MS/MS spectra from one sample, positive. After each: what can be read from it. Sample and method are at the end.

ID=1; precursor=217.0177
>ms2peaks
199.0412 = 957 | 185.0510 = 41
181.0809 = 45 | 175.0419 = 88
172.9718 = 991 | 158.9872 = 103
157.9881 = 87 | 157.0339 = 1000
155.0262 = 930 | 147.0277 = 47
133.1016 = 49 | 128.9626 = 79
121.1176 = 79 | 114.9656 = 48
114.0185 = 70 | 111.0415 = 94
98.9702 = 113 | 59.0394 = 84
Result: No confident match or formula. Retention time: 5261 s.

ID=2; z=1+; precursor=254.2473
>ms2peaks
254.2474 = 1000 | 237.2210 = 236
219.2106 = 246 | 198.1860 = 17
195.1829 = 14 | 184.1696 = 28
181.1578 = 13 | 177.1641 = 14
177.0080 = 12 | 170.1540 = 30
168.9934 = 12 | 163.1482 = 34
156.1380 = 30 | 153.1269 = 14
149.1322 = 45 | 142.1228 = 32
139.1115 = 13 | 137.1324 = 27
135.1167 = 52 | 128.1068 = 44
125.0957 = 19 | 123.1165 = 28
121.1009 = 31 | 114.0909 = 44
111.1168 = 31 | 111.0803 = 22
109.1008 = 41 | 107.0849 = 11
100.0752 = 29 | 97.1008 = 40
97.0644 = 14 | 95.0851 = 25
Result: C16H32NO+; most likely C16H31NO as [M+H]+. No structure assigned. Estimated probability 0.91. Retention time: 5404 s.
Peak formulas, by exact mass: m/z 95.0851 C7H11+ | m/z 97.0644 C6H9O+ | m/z 97.1008 C7H13+ | m/z 100.0752 C5H10NO+ | m/z 107.0849 C8H11+ | m/z 109.1008 C8H13+ | m/z 111.0803 C7H11O+ | m/z 111.1168 C8H15+ | m/z 114.0909 C6H12NO+ | m/z 121.1009 C9H13+ | m/z 123.1165 C9H15+ | m/z 125.0957 C8H13O+ | m/z 128.1068 C7H14NO+ | m/z 135.1167 C10H15+ | m/z 137.1324 C10H17+ | m/z 139.1115 C9H15O+ | m/z 142.1228 C8H16NO+ | m/z 153.1269 C10H17O+ | m/z 156.1380 C9H18NO+ | m/z 170.1540 C10H20NO+ | m/z 177.1641 C13H21+ | m/z 181.1578 C12H21O+ | m/z 184.1696 C11H22NO+ | m/z 219.2106 C16H27+ | m/z 237.2210 C16H29O+ | m/z 254.2474 C16H32NO+ (precursor)

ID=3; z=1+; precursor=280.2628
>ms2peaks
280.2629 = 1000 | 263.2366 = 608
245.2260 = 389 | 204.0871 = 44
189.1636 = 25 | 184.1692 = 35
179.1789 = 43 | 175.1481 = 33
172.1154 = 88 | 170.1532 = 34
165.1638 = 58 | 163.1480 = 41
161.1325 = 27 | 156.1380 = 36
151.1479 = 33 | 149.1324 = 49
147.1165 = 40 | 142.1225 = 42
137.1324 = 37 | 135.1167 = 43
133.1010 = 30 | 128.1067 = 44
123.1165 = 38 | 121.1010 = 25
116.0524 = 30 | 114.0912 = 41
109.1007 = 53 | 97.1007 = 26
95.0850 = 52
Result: Composition C18H34NO+; not identified further. Estimated probability 1.00. Retention time: 5249 s.
Peak formulas, by exact mass: m/z 95.0850 C7H11+ | m/z 97.1007 C7H13+ | m/z 109.1007 C8H13+ | m/z 114.0912 C6H12NO+ | m/z 121.1010 C9H13+ | m/z 123.1165 C9H15+ | m/z 128.1067 C7H14NO+ | m/z 133.1010 C10H13+ | m/z 135.1167 C10H15+ | m/z 137.1324 C10H17+ | m/z 142.1225 C8H16NO+ | m/z 147.1165 C11H15+ | m/z 149.1324 C11H17+ | m/z 151.1479 C11H19+ | m/z 156.1380 C9H18NO+ | m/z 163.1480 C12H19+ | m/z 165.1638 C12H21+ | m/z 170.1532 C10H20NO+ | m/z 179.1789 C13H23+ | m/z 184.1692 C11H22NO+ | m/z 245.2260 C18H29+ | m/z 263.2366 C18H31O+ | m/z 280.2629 C18H34NO+ (precursor)

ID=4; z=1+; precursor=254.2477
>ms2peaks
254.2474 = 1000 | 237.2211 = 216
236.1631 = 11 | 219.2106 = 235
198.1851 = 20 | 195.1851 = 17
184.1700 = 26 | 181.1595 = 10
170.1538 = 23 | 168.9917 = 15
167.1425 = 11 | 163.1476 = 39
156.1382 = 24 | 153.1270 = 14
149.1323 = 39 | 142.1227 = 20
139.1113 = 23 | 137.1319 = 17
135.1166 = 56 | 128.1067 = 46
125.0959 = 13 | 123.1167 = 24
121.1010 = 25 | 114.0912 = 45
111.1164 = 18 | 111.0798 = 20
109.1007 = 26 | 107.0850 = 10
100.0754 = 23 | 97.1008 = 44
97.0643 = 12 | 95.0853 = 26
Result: C16H32NO+; most likely C16H31NO as [M+H]+. No structure assigned. Class: Fatty Acyls. Estimated probability 0.91. Retention time: 5279 s.
Peak formulas, by exact mass: m/z 95.0853 C7H11+ | m/z 97.0643 C6H9O+ | m/z 97.1008 C7H13+ | m/z 100.0754 C5H10NO+ | m/z 107.0850 C8H11+ | m/z 109.1007 C8H13+ | m/z 111.0798 C7H11O+ | m/z 111.1164 C8H15+ | m/z 114.0912 C6H12NO+ | m/z 121.1010 C9H13+ | m/z 123.1167 C9H15+ | m/z 125.0959 C8H13O+ | m/z 128.1067 C7H14NO+ | m/z 135.1166 C10H15+ | m/z 137.1319 C10H17+ | m/z 139.1113 C9H15O+ | m/z 142.1227 C8H16NO+ | m/z 153.1270 C10H17O+ | m/z 156.1382 C9H18NO+ | m/z 167.1425 C11H19O+ | m/z 170.1538 C10H20NO+ | m/z 184.1700 C11H22NO+ | m/z 198.1851 C12H24NO+ | m/z 219.2106 C16H27+ | m/z 237.2211 C16H29O+ | m/z 254.2474 C16H32NO+ (precursor)

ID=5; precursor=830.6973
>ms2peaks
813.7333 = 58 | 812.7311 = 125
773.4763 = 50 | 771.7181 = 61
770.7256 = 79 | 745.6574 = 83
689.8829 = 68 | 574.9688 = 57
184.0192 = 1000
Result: Unknown. Retention time: 5211 s.

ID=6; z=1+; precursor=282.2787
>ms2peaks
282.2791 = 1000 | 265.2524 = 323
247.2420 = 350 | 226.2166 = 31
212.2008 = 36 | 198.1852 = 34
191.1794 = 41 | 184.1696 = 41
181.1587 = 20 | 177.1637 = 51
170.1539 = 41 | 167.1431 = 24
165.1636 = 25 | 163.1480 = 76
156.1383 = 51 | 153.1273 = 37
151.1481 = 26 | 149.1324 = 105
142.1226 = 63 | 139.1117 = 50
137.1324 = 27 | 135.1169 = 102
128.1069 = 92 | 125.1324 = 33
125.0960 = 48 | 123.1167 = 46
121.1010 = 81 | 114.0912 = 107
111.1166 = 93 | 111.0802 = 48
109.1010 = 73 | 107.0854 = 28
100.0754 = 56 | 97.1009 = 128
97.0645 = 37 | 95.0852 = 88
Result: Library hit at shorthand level: FA 18:1 amide | C18H35NO | [M+H]+. Retention time: 5292 s.
Peak formulas, by exact mass: m/z 95.0852 C7H11+ | m/z 97.0645 C6H9O+ | m/z 97.1009 C7H13+ | m/z 100.0754 C5H10NO+ | m/z 107.0854 C8H11+ | m/z 109.1010 C8H13+ | m/z 111.0802 C7H11O+ | m/z 111.1166 C8H15+ | m/z 114.0912 C6H12NO+ | m/z 121.1010 C9H13+ | m/z 123.1167 C9H15+ | m/z 125.0960 C8H13O+ | m/z 125.1324 C9H17+ | m/z 128.1069 C7H14NO+ | m/z 135.1169 C10H15+ | m/z 137.1324 C10H17+ | m/z 139.1117 C9H15O+ | m/z 142.1226 C8H16NO+ | m/z 149.1324 C11H17+ | m/z 151.1481 C11H19+ | m/z 153.1273 C10H17O+ | m/z 156.1383 C9H18NO+ | m/z 165.1636 C12H21+ | m/z 167.1431 C11H19O+ | m/z 170.1539 C10H20NO+ | m/z 181.1587 C12H21O+ | m/z 184.1696 C11H22NO+ | m/z 198.1852 C12H24NO+ | m/z 212.2008 C13H26NO+ | m/z 226.2166 C14H28NO+ | m/z 247.2420 C18H31+ | m/z 265.2524 C18H33O+ | m/z 282.2791 C18H36NO+ (precursor)

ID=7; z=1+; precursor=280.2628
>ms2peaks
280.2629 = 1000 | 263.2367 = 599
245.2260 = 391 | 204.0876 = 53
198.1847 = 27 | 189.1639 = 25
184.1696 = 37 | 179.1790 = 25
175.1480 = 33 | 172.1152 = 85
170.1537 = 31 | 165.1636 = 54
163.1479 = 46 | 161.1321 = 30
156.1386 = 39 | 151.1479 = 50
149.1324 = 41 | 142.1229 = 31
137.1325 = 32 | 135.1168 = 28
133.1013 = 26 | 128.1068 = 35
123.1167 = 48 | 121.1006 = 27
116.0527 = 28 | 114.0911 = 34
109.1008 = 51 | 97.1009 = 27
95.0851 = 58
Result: Composition C18H34NO+; not identified further. Estimated probability 1.00. Retention time: 5310 s.
Peak formulas, by exact mass: m/z 95.0851 C7H11+ | m/z 97.1009 C7H13+ | m/z 109.1008 C8H13+ | m/z 114.0911 C6H12NO+ | m/z 121.1006 C9H13+ | m/z 123.1167 C9H15+ | m/z 128.1068 C7H14NO+ | m/z 133.1013 C10H13+ | m/z 135.1168 C10H15+ | m/z 137.1325 C10H17+ | m/z 142.1229 C8H16NO+ | m/z 149.1324 C11H17+ | m/z 151.1479 C11H19+ | m/z 156.1386 C9H18NO+ | m/z 163.1479 C12H19+ | m/z 165.1636 C12H21+ | m/z 170.1537 C10H20NO+ | m/z 179.1790 C13H23+ | m/z 184.1696 C11H22NO+ | m/z 198.1847 C12H24NO+ | m/z 245.2260 C18H29+ | m/z 263.2367 C18H31O+ | m/z 280.2629 C18H34NO+ (precursor)

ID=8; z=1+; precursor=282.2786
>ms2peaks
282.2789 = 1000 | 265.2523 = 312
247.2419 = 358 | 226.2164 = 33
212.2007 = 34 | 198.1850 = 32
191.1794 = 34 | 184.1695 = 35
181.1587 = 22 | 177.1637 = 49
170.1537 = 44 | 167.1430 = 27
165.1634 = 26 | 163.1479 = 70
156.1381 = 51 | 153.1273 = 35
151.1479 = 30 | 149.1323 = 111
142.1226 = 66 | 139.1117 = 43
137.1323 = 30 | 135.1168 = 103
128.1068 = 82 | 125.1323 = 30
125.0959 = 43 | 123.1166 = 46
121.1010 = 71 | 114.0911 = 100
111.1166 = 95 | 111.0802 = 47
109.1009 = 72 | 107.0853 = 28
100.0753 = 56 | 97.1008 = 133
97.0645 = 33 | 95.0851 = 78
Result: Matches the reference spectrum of FA 18:1 amide: C18H35NO, ion [M+H]+. Compound class: fatty acid amide. Retention time: 5353 s.
Peak formulas, by exact mass: m/z 95.0851 C7H11+ | m/z 97.0645 C6H9O+ | m/z 97.1008 C7H13+ | m/z 100.0753 C5H10NO+ | m/z 107.0853 C8H11+ | m/z 109.1009 C8H13+ | m/z 111.0802 C7H11O+ | m/z 111.1166 C8H15+ | m/z 114.0911 C6H12NO+ | m/z 121.1010 C9H13+ | m/z 123.1166 C9H15+ | m/z 125.0959 C8H13O+ | m/z 125.1323 C9H17+ | m/z 128.1068 C7H14NO+ | m/z 135.1168 C10H15+ | m/z 137.1323 C10H17+ | m/z 139.1117 C9H15O+ | m/z 142.1226 C8H16NO+ | m/z 149.1323 C11H17+ | m/z 151.1479 C11H19+ | m/z 153.1273 C10H17O+ | m/z 156.1381 C9H18NO+ | m/z 165.1634 C12H21+ | m/z 167.1430 C11H19O+ | m/z 170.1537 C10H20NO+ | m/z 181.1587 C12H21O+ | m/z 184.1695 C11H22NO+ | m/z 198.1850 C12H24NO+ | m/z 212.2007 C13H26NO+ | m/z 226.2164 C14H28NO+ | m/z 247.2419 C18H31+ | m/z 265.2523 C18H33O+ | m/z 282.2789 C18H36NO+ (precursor)

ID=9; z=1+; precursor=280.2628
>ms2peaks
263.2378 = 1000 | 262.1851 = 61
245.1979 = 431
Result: Composition C18H34NO+; not identified further. Estimated probability 0.91. Retention time: 5251 s.
Peak formulas, by exact mass: m/z 263.2378 C18H31O+

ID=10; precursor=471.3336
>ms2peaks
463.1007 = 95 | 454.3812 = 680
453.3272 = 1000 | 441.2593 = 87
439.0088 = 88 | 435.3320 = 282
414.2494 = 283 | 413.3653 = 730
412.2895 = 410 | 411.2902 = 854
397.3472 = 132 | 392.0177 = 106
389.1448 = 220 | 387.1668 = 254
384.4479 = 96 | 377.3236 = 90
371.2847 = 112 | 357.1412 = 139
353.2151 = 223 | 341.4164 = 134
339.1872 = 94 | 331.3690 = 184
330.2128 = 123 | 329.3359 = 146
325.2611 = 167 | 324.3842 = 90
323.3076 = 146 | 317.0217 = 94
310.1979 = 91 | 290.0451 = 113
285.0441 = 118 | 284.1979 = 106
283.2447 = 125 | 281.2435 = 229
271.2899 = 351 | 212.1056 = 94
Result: No confident match or formula. Retention time: 5272 s.

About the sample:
Source: Homo sapiens
Mass spectrometer: LTQ Orbitrap Velos
Preparation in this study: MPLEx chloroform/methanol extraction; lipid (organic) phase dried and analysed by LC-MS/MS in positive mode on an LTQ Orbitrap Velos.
Time: 18 hours
Treatment: mock infection
Method: lipidomics, positive mode
Material: Calu-3 2B4 cells
Data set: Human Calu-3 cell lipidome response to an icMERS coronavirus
